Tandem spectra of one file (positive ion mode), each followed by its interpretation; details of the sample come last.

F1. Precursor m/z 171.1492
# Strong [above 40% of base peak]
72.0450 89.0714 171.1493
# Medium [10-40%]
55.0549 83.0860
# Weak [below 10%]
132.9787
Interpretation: C9H19N2O+; most likely C9H18N2O as [M+H]+. No structure assigned. Retention 209 s.
Peak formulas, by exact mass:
55.0549 = C4H7+
72.0450 = C3H6NO+ (loss of C6H13N)
83.0860 = C6H11+ (loss of C3H8N2O)
89.0714 = C3H9N2O+ (loss of C6H10)
171.1493 = C9H19N2O+ (precursor)
Possible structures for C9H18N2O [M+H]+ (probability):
3-Cyclohexyl-1,1-dimethylurea, CN(C)C(=O)NC1CCCCC1, p=28%
none of these, p=72%

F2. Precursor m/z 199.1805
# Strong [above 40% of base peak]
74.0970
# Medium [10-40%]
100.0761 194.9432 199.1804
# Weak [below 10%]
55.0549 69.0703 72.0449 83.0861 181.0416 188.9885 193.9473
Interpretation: C11H23N2O+; most likely C11H22N2O as [M+H]+. No structure assigned. Retention 212 s.
Peak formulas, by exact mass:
72.0449 = C3H6NO+
74.0970 = C4H12N+
83.0861 = C6H11+
100.0761 = C5H10NO+ (loss of C6H13N)
199.1804 = C11H23N2O+ (precursor)
Possible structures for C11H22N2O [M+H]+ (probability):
3-cyclohexyl-1,1-diethylurea, CCN(CC)C(=O)NC1CCCCC1, p=20%
none of these, p=80%

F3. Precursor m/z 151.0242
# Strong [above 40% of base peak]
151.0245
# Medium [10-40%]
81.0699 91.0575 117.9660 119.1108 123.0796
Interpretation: Not annotated. Retention 212 s.

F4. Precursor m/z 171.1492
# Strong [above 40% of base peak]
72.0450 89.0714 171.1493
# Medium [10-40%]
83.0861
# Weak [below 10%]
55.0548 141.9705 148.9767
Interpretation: C9H19N2O+; most likely C9H18N2O as [M+H]+. No structure assigned. Retention 214 s.
Peak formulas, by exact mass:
55.0548 = C4H7+
72.0450 = C3H6NO+ (loss of C6H13N)
83.0861 = C6H11+ (loss of C3H8N2O)
89.0714 = C3H9N2O+ (loss of C6H10)
171.1493 = C9H19N2O+ (precursor)
Possible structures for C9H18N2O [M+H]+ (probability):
3-Cyclohexyl-1,1-dimethylurea, CN(C)C(=O)NC1CCCCC1, p=28%
none of these, p=72%

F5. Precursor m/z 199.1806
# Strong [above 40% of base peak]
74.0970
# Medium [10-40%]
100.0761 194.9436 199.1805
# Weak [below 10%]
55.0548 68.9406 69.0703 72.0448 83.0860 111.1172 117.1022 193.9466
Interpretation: C11H23N2O+; most likely C11H22N2O as [M+H]+. No structure assigned. Likely class: Organic carbonic acids and derivatives. Retention 218 s.
Peak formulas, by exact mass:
72.0448 = C3H6NO+
74.0970 = C4H12N+
83.0860 = C6H11+
100.0761 = C5H10NO+ (loss of C6H13N)
199.1805 = C11H23N2O+ (precursor)
Possible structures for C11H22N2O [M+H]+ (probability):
3-cyclohexyl-1,1-diethylurea, CCN(CC)C(=O)NC1CCCCC1, p=20%
none of these, p=80%

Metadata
Species: Synechococcus elongatus PCC 6301
Instrument: Q Exactive HF
Material: cell pellet
Extract: 80% methanol
Setting: shaking flask culture
Dataset: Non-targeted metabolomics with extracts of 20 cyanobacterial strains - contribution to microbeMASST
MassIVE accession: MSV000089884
